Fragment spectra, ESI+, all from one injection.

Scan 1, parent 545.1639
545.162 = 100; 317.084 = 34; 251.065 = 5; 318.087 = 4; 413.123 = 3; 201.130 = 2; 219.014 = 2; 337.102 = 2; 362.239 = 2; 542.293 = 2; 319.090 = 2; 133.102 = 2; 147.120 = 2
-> Likely formula C25H30O12 ([M+Na]+, ion C25H30NaO12+). RT 272 s.
Peaks:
133.102 = C10H13+
219.014 = C7H7O8+
317.084 = C11H18NaO9+
545.162 = C25H30NaO12+ (precursor)

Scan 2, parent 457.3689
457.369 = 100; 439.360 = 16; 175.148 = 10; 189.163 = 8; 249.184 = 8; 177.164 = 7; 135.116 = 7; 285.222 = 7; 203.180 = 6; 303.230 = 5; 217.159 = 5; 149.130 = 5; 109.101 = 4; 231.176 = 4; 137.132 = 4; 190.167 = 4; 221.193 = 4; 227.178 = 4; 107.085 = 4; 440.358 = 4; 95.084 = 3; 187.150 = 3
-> The ion is C30H49O3+. Likely class: Prenol lipids. RT 443 s.
Peaks:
107.085 = C8H11+
109.101 = C8H13+
135.116 = C10H15+
137.132 = C10H17+
175.148 = C13H19+
177.164 = C13H21+
189.163 = C14H21+
203.180 = C15H23+
217.159 = C15H21O+
227.178 = C17H23+
249.184 = C16H25O2+
285.222 = C20H29O+
439.360 = C30H47O2+
457.369 = C30H49O3+ (precursor)

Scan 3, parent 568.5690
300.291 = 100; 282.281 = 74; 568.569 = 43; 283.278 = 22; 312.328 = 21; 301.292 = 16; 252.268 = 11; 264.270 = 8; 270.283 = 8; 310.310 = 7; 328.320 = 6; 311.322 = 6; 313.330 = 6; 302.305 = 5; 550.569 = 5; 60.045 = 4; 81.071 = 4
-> The ion is C36H74NO3+. RT 505 s.
Peaks:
60.045 = C2H6NO+
81.071 = C6H9+
252.268 = C17H34N+
264.270 = C18H34N+
282.281 = C18H36NO+
300.291 = C18H38NO2+
302.305 = C18H40NO2+
310.310 = C20H40NO+
312.328 = C20H42NO+
328.320 = C20H42NO2+
568.569 = C36H74NO3+ (precursor)

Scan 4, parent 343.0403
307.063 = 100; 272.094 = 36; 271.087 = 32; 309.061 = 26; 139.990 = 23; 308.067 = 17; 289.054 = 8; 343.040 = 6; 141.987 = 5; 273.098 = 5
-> Best structure, with high confidence: Boscalid, O=C(Nc1ccccc1-c1ccc(Cl)cc1)c1cccnc1Cl (C18H12Cl2N2O, [M+H]+). Likely class: Benzene and substituted derivatives. RT 373 s.
Candidates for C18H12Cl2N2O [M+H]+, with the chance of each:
91% Boscalid, O=C(Nc1ccccc1-c1ccc(Cl)cc1)c1cccnc1Cl
9% other
Peaks:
139.990 = C6H3ClNO+
289.054 = C18H10ClN2+
307.063 = C18H12ClN2O+
343.040 = C18H13Cl2N2O+ (precursor)

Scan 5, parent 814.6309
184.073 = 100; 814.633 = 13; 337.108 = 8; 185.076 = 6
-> Lipid: PC 38:2 (C46H88NO8P, [M+H]+). RT 619 s.
Peaks:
184.073 = C5H15NO4P+
814.633 = C46H89NO8P+ (precursor)

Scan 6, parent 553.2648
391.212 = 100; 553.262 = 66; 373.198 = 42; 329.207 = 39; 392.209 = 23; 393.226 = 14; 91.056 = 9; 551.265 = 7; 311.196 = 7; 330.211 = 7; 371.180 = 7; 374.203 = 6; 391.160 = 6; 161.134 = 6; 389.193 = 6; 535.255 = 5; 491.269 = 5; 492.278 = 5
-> Likely formula C26H42O11 ([M+Na]+, ion C26H42NaO11+). RT 271 s.
Peaks:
311.196 = C19H28NaO2+
329.207 = C19H30NaO3+
373.198 = C20H30NaO5+
389.193 = C20H30NaO6+
391.160 = C17H27O10+
535.255 = C26H40NaO10+
553.262 = C26H42NaO11+ (precursor)

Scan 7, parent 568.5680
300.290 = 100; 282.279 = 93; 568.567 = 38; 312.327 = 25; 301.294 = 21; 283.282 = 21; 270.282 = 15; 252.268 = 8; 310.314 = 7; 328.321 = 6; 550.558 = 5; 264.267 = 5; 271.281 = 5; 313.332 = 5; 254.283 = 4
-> The ion is C36H74NO3+. RT 536 s.
Peaks:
252.268 = C17H34N+
254.283 = C17H36N+
264.267 = C18H34N+
282.279 = C18H36NO+
300.290 = C18H38NO2+
312.327 = C20H42NO+
328.321 = C20H42NO2+
550.558 = C36H72NO2+
568.567 = C36H74NO3+ (precursor)

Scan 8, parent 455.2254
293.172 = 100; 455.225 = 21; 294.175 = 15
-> Likely formula C21H36O9 ([M+Na]+, ion C21H36NaO9+). RT 259 s.
Candidates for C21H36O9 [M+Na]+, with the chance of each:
16% Glucosyl (2E,6E,10x)-10,11-dihydroxy-2,6-farnesadienoate, CC(=CC(=O)OC1OC(CO)C(O)C(O)C1O)CCC=C(C)CCC(O)C(C)(C)O
84% other
Peaks:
293.172 = C15H26NaO4+
455.225 = C21H36NaO9+ (precursor)

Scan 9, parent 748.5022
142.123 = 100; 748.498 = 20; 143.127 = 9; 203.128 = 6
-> [M+H]+, C42H69NO10, CCOC1C(OC)C(C)OC(OC2CC3CCC4C5CC(=O)OC(CC)CCCC(OC6CCC(N(C)C)C(C)O6)C(C)C(=O)C5=CC4C3C2)C1OC, Spinetoram J [level 2] Could also be CCOC1C(OC)C(C)OC(OC2CC3CCC4C(=CC5C(=O)C(C)C(OC6CCC(N(C)C)C(C)O6)CCCC(CC)OC(=O)CC54)C3C2)C1OC. Belongs to Organic oxygen compounds > Organooxygen compounds. RT 401 s.
Peaks:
142.123 = C8H16NO+
203.128 = C10H19O4+
748.498 = C42H70NO10+ (precursor)

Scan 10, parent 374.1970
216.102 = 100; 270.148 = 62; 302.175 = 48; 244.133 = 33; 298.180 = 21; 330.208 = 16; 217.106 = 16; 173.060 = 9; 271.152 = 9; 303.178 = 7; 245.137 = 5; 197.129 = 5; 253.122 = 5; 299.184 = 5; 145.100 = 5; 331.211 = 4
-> [M+H]+, C21H27NO5, CCOC(=O)OC1=C(c2cc(C)ccc2C)C(=O)NC12CCC(OC)CC2, Spirotetramat [level 2]. (Benzenoids > Benzene and substituted derivatives). RT 363 s.
Peaks:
145.100 = C11H13+
173.060 = C11H9O2+
216.102 = C13H14NO2+
244.133 = C15H18NO2+
253.122 = C17H17O2+
270.148 = C17H20NO2+
298.180 = C19H24NO2+
302.175 = C18H24NO3+
330.208 = C20H28NO3+

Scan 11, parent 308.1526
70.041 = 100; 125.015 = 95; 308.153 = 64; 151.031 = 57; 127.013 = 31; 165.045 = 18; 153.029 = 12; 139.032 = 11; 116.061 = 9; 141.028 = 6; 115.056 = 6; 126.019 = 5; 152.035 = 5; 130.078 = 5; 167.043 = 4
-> Level 2: Tebuconazole | C16H22ClN3O | [M+H]+ | n1cncn1CC(O)(CCc1ccc(Cl)cc1)C(C)(C)C. (Benzenoids > Benzene and substituted derivatives). RT 378 s.
Peaks:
125.015 = C7H6Cl+ chlorobenzyl
139.032 = C8H8Cl+
151.031 = C9H8Cl+
308.153 = C16H23ClN3O+ (precursor)

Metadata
Source given for the study: food metagenome
Instrument: maXis
Study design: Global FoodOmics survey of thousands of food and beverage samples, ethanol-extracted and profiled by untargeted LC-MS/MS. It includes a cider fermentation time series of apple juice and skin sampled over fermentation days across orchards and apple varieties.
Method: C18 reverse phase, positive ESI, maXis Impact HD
Material: food
Study: GFOP - Food - Plate1-26;28
